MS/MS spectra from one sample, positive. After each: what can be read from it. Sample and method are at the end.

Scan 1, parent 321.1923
++++ over 70%: m/z 177.055 [C10H9O3+]
+++ 30 to 70%: m/z 145.029 [C9H5O2+] / 321.192 [precursor]
++ 10 to 30%: m/z 128.118 [C6H14N3+]
+ up to 10%: m/z 72.081 / 114.103 [C5H12N3+] / 117.034 [C8H5O+] / 129.102 [C6H13N2O+] / 247.144 [C14H19N2O2+ loss of C2H6N2O] / 248.128 [C14H18NO3+ loss of C2H7N3] / 265.155 / 290.150 [C15H20N3O3+ loss of CH5N] / 304.165 [C16H22N3O3+ loss of NH3]
Annotation: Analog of Feruloyl agmatine (COc1cc(C=CC(=O)NCCCCN=C(N)N)ccc1O); mass difference +14.0157, +CH2. Formula C16H24N4O3, [M+H]+. The scaffold is a hypothesis. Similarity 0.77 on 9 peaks. RT 474 s.

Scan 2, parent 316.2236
++++ over 70%: m/z 86.097 [C5H12N+]
+++ 30 to 70%: m/z 157.134 [C8H17N2O+]
++ 10 to 30%: m/z 185.129 [C9H17N2O2+]
+ up to 10%: m/z 132.102 [C6H14NO2+]
Annotation: Ion C15H30N3O4+, likely [M+H]+ of C15H29N3O4; structure open. RT 478 s.
Structure candidates for C15H29N3O4 [M+H]+, most likely first: Ala-Ile-Ile, CCC(C)C(NC(=O)C(NC(=O)C(C)N)C(C)CC)C(=O)O (0.08); Ala-Ile-Leu, CCC(C)C(NC(=O)C(C)N)C(=O)NC(CC(C)C)C(=O)O (0.06); Ala-Leu-Ile, CCC(C)C(NC(=O)C(CC(C)C)NC(=O)C(C)N)C(=O)O (0.05); Ala-Leu-Leu, CC(C)CC(NC(=O)C(CC(C)C)NC(=O)C(C)N)C(=O)O (0.03); other (0.78)

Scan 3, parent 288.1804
++++ over 70%: m/z 98.060 [C5H8NO+] / 288.180 [precursor]
+++ 30 to 70%: m/z 86.060 [C4H8NO+] / 135.081 [C9H11O+] / 192.138 [C12H18NO+ loss of C2H8O4] / 220.134 [C13H18NO2+ loss of CH8O3] / 238.144 [C13H20NO3+ loss of CH6O2]
++ 10 to 30%: m/z 87.044 [C4H7O2+] / 107.086 [C8H11+] / 109.101 [C8H13+] / 126.055 [C6H8NO2+]
+ up to 10%: m/z 70.066 [C4H8N+] / 79.054 [C6H7+] / 81.070 / 125.096 [C8H13O+] / 152.107 [C9H14NO+] / 153.091 [C9H13O2+] / 170.118 [C9H16NO2+] / 202.144 [C10H20NO3+ loss of C4H6O2]
Annotation: Ion C14H26NO5+, likely [M+H]+ of C14H25NO5; structure open. Class: Carboxylic acids and derivatives. RT 480 s.

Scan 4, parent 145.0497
++++ over 70%: m/z 99.044 [C5H7O2+ loss of CH2O2]
++ 10 to 30%: m/z 71.050 [C4H7O+ loss of C2H2O3] / 81.034 [C5H5O+ loss of CH2O2 + H2O] / 85.029 [C4H5O2+ loss of C2H4O2] / 127.039 [C6H7O3+ loss of H2O] / 145.050 [precursor]
+ up to 10%: m/z 97.029 / 117.070 / 121.966 / 122.019
Annotation: Ion formula C6H9O4+; adduct and structure open. RT 481 s.

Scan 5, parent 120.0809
++++ over 70%: m/z 120.081 [precursor]
+++ 30 to 70%: m/z 103.054 [C8H7+ loss of NH3]
++ 10 to 30%: m/z 93.070 [C7H9+ loss of HCN]
+ up to 10%: m/z 91.054 [C7H7+ loss of CH3N] / 95.049
Annotation: Ion formula C8H10N+; adduct and structure open. RT 482 s.

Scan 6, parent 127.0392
++++ over 70%: m/z 127.039 [precursor]
++ 10 to 30%: m/z 71.050 [C4H7O+ loss of C2O2] / 81.034 [C5H5O+ loss of CH2O2] / 99.044 [C5H7O2+ loss of CO] / 109.029 [C6H5O2+ loss of H2O]
+ up to 10%: m/z 79.055 / 81.070 / 83.013 [C4H3O2+ loss of C2H4O] / 84.992 [C3HO3+ loss of C3H6] / 85.029 [C4H5O2+ loss of C2H2O] / 85.065 / 97.029 [C5H5O2+ loss of CH2O] / 109.065 / 110.024
Annotation: Ion formula C6H7O3+; adduct and structure open. RT 486 s.

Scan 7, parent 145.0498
++++ over 70%: m/z 99.044 [C5H7O2+ loss of CH2O2]
++ 10 to 30%: m/z 71.050 [C4H7O+ loss of C2H2O3] / 81.034 [C5H5O+ loss of CH2O2 + H2O] / 85.029 [C4H5O2+ loss of C2H4O2] / 127.039 [C6H7O3+ loss of H2O] / 145.050 [precursor]
+ up to 10%: m/z 97.029 [C5H5O2+ loss of CH4O2] / 105.070 / 117.070 / 121.966 / 122.019
Annotation: Ion formula C6H9O4+; adduct and structure open. RT 490 s.

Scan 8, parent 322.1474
++++ over 70%: m/z 322.148 [precursor]
++ 10 to 30%: m/z 86.006 [C3H4NS+] / 121.065 [C8H9O+] / 130.065 [C9H8N+] / 132.012 [C4H6NO2S+] / 142.087 [C7H12NO2+] / 162.038 [C9H8NS+] / 176.053 [C10H10NS+] / 276.142 [C16H22NOS+ loss of CH2O2] / 304.137 [C17H22NO2S+ loss of H2O]
+ up to 10%: m/z 79.055 [C6H7+] / 81.070 [C6H9+] / 84.045 [C4H6NO+] / 91.055 [C7H7+] / 93.070 [C7H9+] / 95.086 [C7H11+] / 105.070 [C8H9+] / 117.070 [C9H9+] / 125.060 [C7H9O2+] / 131.086 [C10H11+] / 136.022 [C7H6NS+] / 144.081 [C10H10N+] / 150.037 [C8H8NS+] / 160.098 [C7H14NO3+] / 188.053 [C11H10NS+] / 196.043 [C9H10NO2S+] / 208.043 [C10H10NO2S+] / 234.059 [C12H12NO2S+ loss of C5H12O]
Annotation: Ion formula C17H24NO3S+; adduct and structure open. Class: Carboxylic acids and derivatives. RT 491 s.

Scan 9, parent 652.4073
++++ over 70%: m/z 592.386 [C33H54NO8+ loss of C2H4O2] / 652.407 [precursor]
+++ 30 to 70%: m/z 161.133 [C12H17+] / 255.211 [C19H27+] / 273.221 [C19H29O+] / 412.322 [C27H42NO2+] / 430.333 [C27H44NO3+]
++ 10 to 30%: m/z 70.066 [C4H8N+] / 85.029 [C4H5O2+] / 121.065 [C8H9O+] / 147.117 [C11H15+] / 383.295 [C26H39O2+] / 472.343 [C29H46NO4+]
+ up to 10%: m/z 82.065 [C5H8N+] / 100.076 [C5H10NO+] / 105.070 [C8H9+] / 107.086 [C8H11+] / 110.060 [C6H8NO+] / 119.086 [C9H11+] / 120.081 [C8H10N+] / 121.101 [C9H13+] / 133.101 [C10H13+] / 135.117 [C10H15+] / 145.101 [C11H13+] / 159.117 [C12H15+] / 161.097 [C11H13O+] / 173.133 [C13H17+] / 178.123 [C11H16NO+]
Annotation: Ion C35H58NO10+, likely [M+H]+ of C35H57NO10; structure open. Class: Steroids and steroid derivatives. RT 491 s.
Structure candidates for C35H57NO10 [M+H]+, most likely first: CC(=O)OC1CC(CO)CNC12OC1CC3C4CCC5CC(OC6OC(CO)C(O)C(O)C6O)CCC5(C)C4CCC3(C)C1C2C (in silico) (0.11); other (0.89)

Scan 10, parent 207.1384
++++ over 70%: m/z 95.086 [C7H11+] / 207.138 [precursor]
+++ 30 to 70%: m/z 85.029 [C4H5O2+] / 119.086 [C9H11+ loss of C4H8O2] / 123.081 [C8H11O+ loss of C5H8O] / 123.117 [C9H15+ loss of C4H4O2] / 147.117 [C11H15+ loss of C2H4O2] / 149.096 [C10H13O+ loss of C3H6O] / 189.128 [C13H17O+ loss of H2O]
++ 10 to 30%: m/z 81.070 [C6H9+] / 91.054 [C7H7+] / 93.070 [C7H9+] / 105.070 [C8H9+] / 107.086 [C8H11+] / 109.101 [C8H13+ loss of C5H6O2] / 121.101 [C9H13+ loss of C4H6O2] / 131.086 [C10H11+ loss of C3H8O2] / 147.081 [C10H11O+ loss of C3H8O] / 161.133 [C12H17+ loss of CH2O2] / 165.128 [C11H17O+ loss of C2H2O]
+ up to 10%: m/z 85.065 [C5H9O+] / 109.065 [C7H9O+ loss of C6H10O] / 133.101 [C10H13+ loss of C3H6O2] / 145.102 [C11H13+ loss of C2H6O2] / 156.094 / 163.112 [C11H15O+ loss of C2H4O] / 171.117 [C13H15+ loss of 2 H2O] / 174.104
Annotation: Ion formula C13H19O2+; adduct and structure open. RT 492 s.

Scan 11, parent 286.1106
++++ over 70%: m/z 181.068 [C10H13OS+] / 201.082 / 286.111 [precursor]
+++ 30 to 70%: m/z 88.039 [C3H6NO2+] / 97.065 [C6H9O+] / 111.026 [C6H7S+] / 111.044 [C6H7O2+] / 119.086 [C9H11+] / 151.058 [C9H11S+] / 155.016 [C7H7O2S+] / 159.035 / 164.107 [C10H14NO+] / 165.091 [C10H13O2+]
++ 10 to 30%: m/z 79.054 [C6H7+] / 91.054 [C7H7+] / 94.065 [C6H8N+] / 95.049 [C6H7O+] / 97.011 [C5H5S+] / 114.037 [C5H8NS+] / 117.070 [C9H9+] / 122.060 [C7H8NO+] / 123.044 [C7H7O2+] / 151.021 [C8H7OS+] / 179.053 [C10H11OS+] / 182.118 [C10H16NO2+] / 197.063 [C10H13O2S+ loss of C3H7NO2] / 222.095 [C12H16NOS+ loss of CH2O2 + H2O] / 240.106 [C12H18NO2S+ loss of CH2O2]
Annotation: Ion formula C13H20NO4S+; adduct and structure open. Class: Carboxylic acids and derivatives. RT 496 s.

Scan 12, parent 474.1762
++++ over 70%: m/z 177.055 [C10H9O3+]
+++ 30 to 70%: m/z 145.029 [C9H5O2+]
++ 10 to 30%: m/z 312.123 [C18H18NO4+]
+ up to 10%: m/z 117.034 [C8H5O+] / 145.065 [C10H9O+]
Annotation: Ion formula probably C24H28NO9+. RT 497 s.

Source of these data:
Sample origin: Solanum lycopersicum
Acquired on: Q Exactive
Preparation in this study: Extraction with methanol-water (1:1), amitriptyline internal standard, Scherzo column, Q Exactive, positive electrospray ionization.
Sample metadata: method: Scherzo column, positive ESI, Q Exactive; material: Skin; extract: methanol-water (1:1)
Dataset: Tomato Endophyte Positive Mode
Accession: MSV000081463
